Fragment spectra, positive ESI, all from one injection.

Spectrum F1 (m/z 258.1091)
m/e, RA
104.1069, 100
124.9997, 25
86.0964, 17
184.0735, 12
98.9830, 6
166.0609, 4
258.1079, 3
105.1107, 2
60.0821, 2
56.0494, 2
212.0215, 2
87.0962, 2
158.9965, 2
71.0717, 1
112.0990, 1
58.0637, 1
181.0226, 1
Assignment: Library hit: Glycero-3-phosphocholine; C8H20NO6P; [M+H]+; C[N+](C)(C)CCOP(=O)([O-])OCC(O)CO. Belongs to Lipids and lipid-like molecules > Glycerophospholipids. Retention 2151 s.
Peak formulas, by exact mass: 86.0964 C5H12N+ loss of C3H9O6P | 98.9830 H4O4P+ loss of C8H17NO2 | 104.1069 C5H14NO+ loss of C3H7O5P | 124.9997 C2H6O4P+ loss of C6H15NO2 | 184.0735 C5H15NO4P+ loss of C3H6O2 | 258.1079 C8H21NO6P+ (precursor)

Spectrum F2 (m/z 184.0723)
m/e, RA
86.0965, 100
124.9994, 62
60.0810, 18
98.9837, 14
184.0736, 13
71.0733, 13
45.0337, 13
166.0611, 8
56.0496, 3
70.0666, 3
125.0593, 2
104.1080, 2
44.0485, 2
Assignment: Ion formula C5H15NO4P+; adduct and structure open. Confidence 1.00. Retention 2095 s.
Peak formulas, by exact mass: 45.0337 C2H5O+ loss of C3H10NO3P | 60.0810 C3H10N+ loss of C2H5O4P | 86.0965 C5H12N+ loss of H3PO4 | 98.9837 H4O4P+ loss of C5H11N | 124.9994 C2H6O4P+ loss of C3H9N | 184.0736 C5H15NO4P+ (precursor)

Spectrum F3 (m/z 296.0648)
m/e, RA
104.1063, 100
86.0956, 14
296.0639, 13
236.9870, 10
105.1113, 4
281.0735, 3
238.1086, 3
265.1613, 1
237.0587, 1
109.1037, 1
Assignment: Glycero-3-phosphocholine, C[N+](C)(C)CCOP(=O)([O-])OCC(O)CO; C8H20NO6P, [M+K]+. No standard was run. Confidence 0.95. Retention 2096 s.
Peak formulas, by exact mass: 86.0956 C5H12N+ | 104.1063 C5H14NO+ choline | 296.0639 C8H20KNO6P+ (precursor)
Ranked candidates for C8H20NO6P [M+K]+: 0.95 Glycero-3-phosphocholine, C[N+](C)(C)CCOP(=O)([O-])OCC(O)CO | 0.05 something else

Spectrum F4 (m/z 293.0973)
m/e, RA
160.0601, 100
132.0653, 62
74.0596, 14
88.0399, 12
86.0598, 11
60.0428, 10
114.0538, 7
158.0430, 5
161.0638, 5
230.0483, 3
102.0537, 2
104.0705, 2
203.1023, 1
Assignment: EDTA, C10H16N2O8, [M+H]+, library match (level 2). SMILES O=C(O)CN(CCN(CC(=O)O)CC(=O)O)CC(=O)O. Retention 2159 s.
Peak formulas, by exact mass: 74.0596 C3H8NO+ | 86.0598 C4H8NO+ | 88.0399 C3H6NO2+ | 102.0537 C4H8NO2+ loss of C6H9NO6 | 104.0705 C4H10NO2+ loss of C6H7NO6 | 114.0538 C5H8NO2+ loss of C5H9NO6 | 132.0653 C5H10NO3+ loss of C5H7NO5 | 160.0601 C6H10NO4+ (*CCN(CC(=O)O)CC(=O)O)

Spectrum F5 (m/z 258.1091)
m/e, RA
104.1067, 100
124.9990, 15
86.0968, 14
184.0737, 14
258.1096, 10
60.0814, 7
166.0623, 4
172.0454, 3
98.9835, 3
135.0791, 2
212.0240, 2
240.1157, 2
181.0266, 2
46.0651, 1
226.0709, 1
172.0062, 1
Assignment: Neutral formula C8H20NO6P ([M+H]+); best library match Glycero-3-phosphocholine, SMILES C[N+](C)(C)CCOP(=O)([O-])OCC(O)CO. Belongs to Glycerophospholipids. Retention 2149 s.
Peak formulas, by exact mass: 60.0814 C3H10N+ loss of C5H11O6P | 86.0968 C5H12N+ loss of C3H9O6P | 98.9835 H4O4P+ loss of C8H17NO2 | 104.1067 C5H14NO+ loss of C3H7O5P | 124.9990 C2H6O4P+ loss of C6H15NO2 | 166.0623 C5H13NO3P+ loss of C3H8O3 | 184.0737 C5H15NO4P+ loss of C3H6O2 | 258.1096 C8H21NO6P+ (precursor)

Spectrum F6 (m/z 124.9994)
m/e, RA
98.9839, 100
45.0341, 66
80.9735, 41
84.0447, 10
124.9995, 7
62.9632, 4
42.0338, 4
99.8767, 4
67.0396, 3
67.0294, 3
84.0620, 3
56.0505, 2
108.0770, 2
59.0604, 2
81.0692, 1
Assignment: Ion formula C2H6O4P+; adduct and structure open. May be an in-source fragment. Confidence 0.99. Retention 2097 s.
Peak formulas, by exact mass: 45.0341 C2H5O+ loss of HPO3 | 80.9735 H2O3P+ loss of C2H4O | 98.9839 H4O4P+ loss of C2H2 | 124.9995 C2H6O4P+ (precursor)

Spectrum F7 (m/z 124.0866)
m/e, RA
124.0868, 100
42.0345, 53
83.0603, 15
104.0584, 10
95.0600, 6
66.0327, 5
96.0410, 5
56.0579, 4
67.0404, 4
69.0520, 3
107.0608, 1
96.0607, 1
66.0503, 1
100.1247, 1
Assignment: Ion formula C6H10N3+; adduct and structure open. Confidence 1.00. Retention 2153 s.
Peak formulas, by exact mass: 42.0345 C2H4N+ loss of C4H6N2 | 66.0327 C4H4N+ loss of C2H6N2 | 83.0603 C4H7N2+ loss of C2H3N | 95.0600 C5H7N2+ loss of CH3N | 124.0868 C6H10N3+ (precursor)

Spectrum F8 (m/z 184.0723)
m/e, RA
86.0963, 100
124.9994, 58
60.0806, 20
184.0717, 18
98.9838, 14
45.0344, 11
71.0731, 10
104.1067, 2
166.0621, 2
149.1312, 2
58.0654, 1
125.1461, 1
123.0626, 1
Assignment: Ion formula C5H15NO4P+; adduct and structure open. Confidence 1.00. Retention 2094 s.
Peak formulas, by exact mass: 45.0344 C2H5O+ loss of C3H10NO3P | 60.0806 C3H10N+ loss of C2H5O4P | 86.0963 C5H12N+ loss of H3PO4 | 98.9838 H4O4P+ loss of C5H11N | 124.9994 C2H6O4P+ loss of C3H9N | 184.0717 C5H15NO4P+ (precursor)

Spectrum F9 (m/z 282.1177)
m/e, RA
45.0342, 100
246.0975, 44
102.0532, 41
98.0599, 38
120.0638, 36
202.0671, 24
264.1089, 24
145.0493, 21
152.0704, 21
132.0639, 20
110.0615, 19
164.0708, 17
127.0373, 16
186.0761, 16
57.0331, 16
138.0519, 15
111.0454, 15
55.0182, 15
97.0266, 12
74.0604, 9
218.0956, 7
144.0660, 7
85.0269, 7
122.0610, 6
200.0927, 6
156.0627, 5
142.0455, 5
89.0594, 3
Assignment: Ion C10H20NO8+, likely [M+H]+ of C10H19NO8; structure open. Confidence 0.98. Retention 2143 s.
Peak formulas, by exact mass: 45.0342 C2H5O+ | 55.0182 C3H3O+ | 57.0331 C3H5O+ | 74.0604 C3H8NO+ | 98.0599 C5H8NO+ loss of C5H12O7 | 122.0610 C7H8NO+ loss of C3H12O7 | 144.0660 C6H10NO3+ loss of C4H10O5 | 145.0493 C6H9O4+ loss of C4H11NO4 | 152.0704 C8H10NO2+ loss of C2H10O6 | 164.0708 C9H10NO2+ loss of CH10O6 | 186.0761 C8H12NO4+ loss of C2H8O4 | 200.0927 C9H14NO4+ loss of CH6O4 | 246.0975 C10H16NO6+ loss of 2 H2O | 264.1089 C10H18NO7+ loss of H2O
Ranked candidates for C10H19NO8 [M+H]+: 0.08 CC(O)C(NCC1(O)OCC(O)C(O)C1O)C(=O)O | 0.05 CC(O)C(NCC(=O)C(O)C(O)C(O)CO)C(=O)O | 0.87 something else

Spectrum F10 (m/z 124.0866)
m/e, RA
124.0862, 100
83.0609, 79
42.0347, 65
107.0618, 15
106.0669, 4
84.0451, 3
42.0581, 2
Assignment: Ion formula C6H10N3+; adduct and structure open. May be an in-source fragment. Confidence 1.00. Retention 2154 s.
Peak formulas, by exact mass: 42.0347 C2H4N+ loss of C4H6N2 | 83.0609 C4H7N2+ loss of C2H3N | 124.0862 C6H10N3+ (precursor)

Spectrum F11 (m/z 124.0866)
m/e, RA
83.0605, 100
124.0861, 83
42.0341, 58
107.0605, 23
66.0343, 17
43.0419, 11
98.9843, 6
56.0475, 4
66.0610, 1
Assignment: Ion formula C6H10N3+; adduct and structure open. May be an in-source fragment. Confidence 1.00. Retention 2117 s.
Peak formulas, by exact mass: 42.0341 C2H4N+ loss of C4H6N2 | 66.0343 C4H4N+ loss of C2H6N2 | 83.0605 C4H7N2+ loss of C2H3N | 107.0605 C6H7N2+ loss of NH3 | 124.0861 C6H10N3+ (precursor)

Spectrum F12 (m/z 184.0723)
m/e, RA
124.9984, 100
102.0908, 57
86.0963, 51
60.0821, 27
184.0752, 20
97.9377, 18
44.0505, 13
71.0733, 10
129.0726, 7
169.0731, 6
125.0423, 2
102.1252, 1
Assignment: Ion formula C5H15NO4P+; adduct and structure open. Class: Organic phosphoric acids and derivatives. Confidence 0.99. Retention 2127 s.
Peak formulas, by exact mass: 44.0505 C2H6N+ loss of C3H9O4P | 86.0963 C5H12N+ loss of H3PO4 | 102.0908 C5H12NO+ loss of H3O3P | 124.9984 C2H6O4P+ loss of C3H9N

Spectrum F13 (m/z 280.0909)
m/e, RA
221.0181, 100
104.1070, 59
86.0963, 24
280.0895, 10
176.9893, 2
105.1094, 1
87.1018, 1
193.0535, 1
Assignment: Glycero-3-phosphocholine, C[N+](C)(C)CCOP(=O)([O-])OCC(O)CO; C8H20NO6P, [M+Na]+. No standard was run. Class: Glycerophospholipids. Confidence 0.98. Retention 2092 s.
Peak formulas, by exact mass: 86.0963 C5H12N+ loss of C3H8NaO6P | 104.1070 C5H14NO+ choline | 221.0181 C5H11NaO6P+ (*CCOP(=O)([O-])OCC(O)CO) | 280.0895 C8H20NNaO6P+ (precursor)
Ranked candidates for C8H20NO6P [M+Na]+: 0.98 Glycero-3-phosphocholine, C[N+](C)(C)CCOP(=O)([O-])OCC(O)CO | 0.02 something else

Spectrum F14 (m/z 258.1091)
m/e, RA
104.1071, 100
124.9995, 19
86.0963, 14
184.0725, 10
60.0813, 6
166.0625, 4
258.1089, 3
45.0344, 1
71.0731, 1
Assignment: [M+H]+ of Glycero-3-phosphocholine (C8H20NO6P); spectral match. C[N+](C)(C)CCOP(=O)([O-])OCC(O)CO Regioisomers cannot be ruled out by MS2. Retention 2117 s.
Peak formulas, by exact mass: 45.0344 C2H5O+ | 60.0813 C3H10N+ loss of C5H11O6P | 86.0963 C5H12N+ loss of C3H9O6P | 104.1071 C5H14NO+ loss of C3H7O5P | 124.9995 C2H6O4P+ loss of C6H15NO2 | 166.0625 C5H13NO3P+ loss of C3H8O3 | 184.0725 C5H15NO4P+ loss of C3H6O2 | 258.1089 C8H21NO6P+ (precursor)

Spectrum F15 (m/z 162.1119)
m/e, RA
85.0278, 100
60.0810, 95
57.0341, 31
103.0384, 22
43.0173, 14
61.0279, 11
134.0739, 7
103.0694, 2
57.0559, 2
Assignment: Ion formula C7H16NO3+; adduct and structure open. Class: Organonitrogen compounds. Confidence 1.00. Retention 2167 s.
Peak formulas, by exact mass: 43.0173 C2H3O+ loss of C5H13NO2 | 57.0341 C3H5O+ loss of C4H11NO2 | 60.0810 C3H10N+ loss of C4H6O3 | 61.0279 C2H5O2+ loss of C5H11NO | 85.0278 C4H5O2+ loss of C3H11NO | 103.0384 C4H7O3+ loss of C3H9N

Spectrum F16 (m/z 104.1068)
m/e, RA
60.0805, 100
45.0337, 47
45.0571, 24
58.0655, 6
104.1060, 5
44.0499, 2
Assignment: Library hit: Choline; C5H14NO; [M]+; C[N+](C)(C)CCO. (Organic nitrogen compounds > Organonitrogen compounds). Retention 2123 s.
Peak formulas, by exact mass: 44.0499 C2H6N+ loss of C3H8O | 45.0337 C2H5O+ loss of C3H9N | 58.0655 C3H8N+ dimethyliminium | 60.0805 C3H10N+ protonated trimethylamine | 104.1060 C5H14NO+ (precursor)

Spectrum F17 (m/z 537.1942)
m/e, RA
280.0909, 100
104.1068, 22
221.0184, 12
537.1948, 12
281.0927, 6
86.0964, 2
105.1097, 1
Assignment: Ion formula C16H40N2NaO12P2+; adduct and structure open. Class: Glycerophospholipids. Confidence 0.97. Retention 2099 s.
Peak formulas, by exact mass: 104.1068 C5H14NO+ | 280.0909 C8H20NNaO6P+ | 537.1948 C16H40N2NaO12P2+ (precursor)

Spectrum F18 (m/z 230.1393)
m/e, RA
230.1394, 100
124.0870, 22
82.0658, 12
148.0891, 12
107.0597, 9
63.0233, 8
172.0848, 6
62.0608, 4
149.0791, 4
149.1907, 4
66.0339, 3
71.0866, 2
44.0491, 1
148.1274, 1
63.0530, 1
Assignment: Ion formula C12H16N5+; adduct and structure open. Class: Diazines. Confidence 0.94. Retention 2119 s.
Peak formulas, by exact mass: 63.0233 C5H3+ loss of C7H13N5 | 66.0339 C4H4N+ loss of C8H12N4 | 71.0866 C5H11+ loss of C7H5N5 | 82.0658 C5H8N+ loss of C7H8N4 | 107.0597 C6H7N2+ loss of C6H9N3 | 124.0870 C6H10N3+ loss of C6H6N2 | 230.1394 C12H16N5+ (precursor)

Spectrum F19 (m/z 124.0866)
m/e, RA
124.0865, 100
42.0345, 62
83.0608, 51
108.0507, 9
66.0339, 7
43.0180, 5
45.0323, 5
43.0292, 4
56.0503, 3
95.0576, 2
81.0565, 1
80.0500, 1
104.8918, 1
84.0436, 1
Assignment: Ion formula C6H10N3+; adduct and structure open. May be an in-source fragment. Confidence 0.98. Retention 2118 s.
Peak formulas, by exact mass: 42.0345 C2H4N+ loss of C4H6N2 | 56.0503 C3H6N+ loss of C3H4N2 | 66.0339 C4H4N+ loss of C2H6N2 | 83.0608 C4H7N2+ loss of C2H3N | 124.0865 C6H10N3+ (precursor)

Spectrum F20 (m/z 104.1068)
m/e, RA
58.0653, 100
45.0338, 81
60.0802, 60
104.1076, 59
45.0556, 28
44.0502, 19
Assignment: [M]+ of Choline (C5H14NO); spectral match. C[N+](C)(C)CCO. Retention 2127 s.
Peak formulas, by exact mass: 44.0502 C2H6N+ loss of C3H8O | 45.0338 C2H5O+ loss of C3H9N | 58.0653 C3H8N+ dimethyliminium | 60.0802 C3H10N+ protonated trimethylamine | 104.1076 C5H14NO+ (precursor)

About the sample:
Organism: Homo sapiens
Acquired on: 6545 Q-TOF LC/MS
Dose: 5 uL injection
Data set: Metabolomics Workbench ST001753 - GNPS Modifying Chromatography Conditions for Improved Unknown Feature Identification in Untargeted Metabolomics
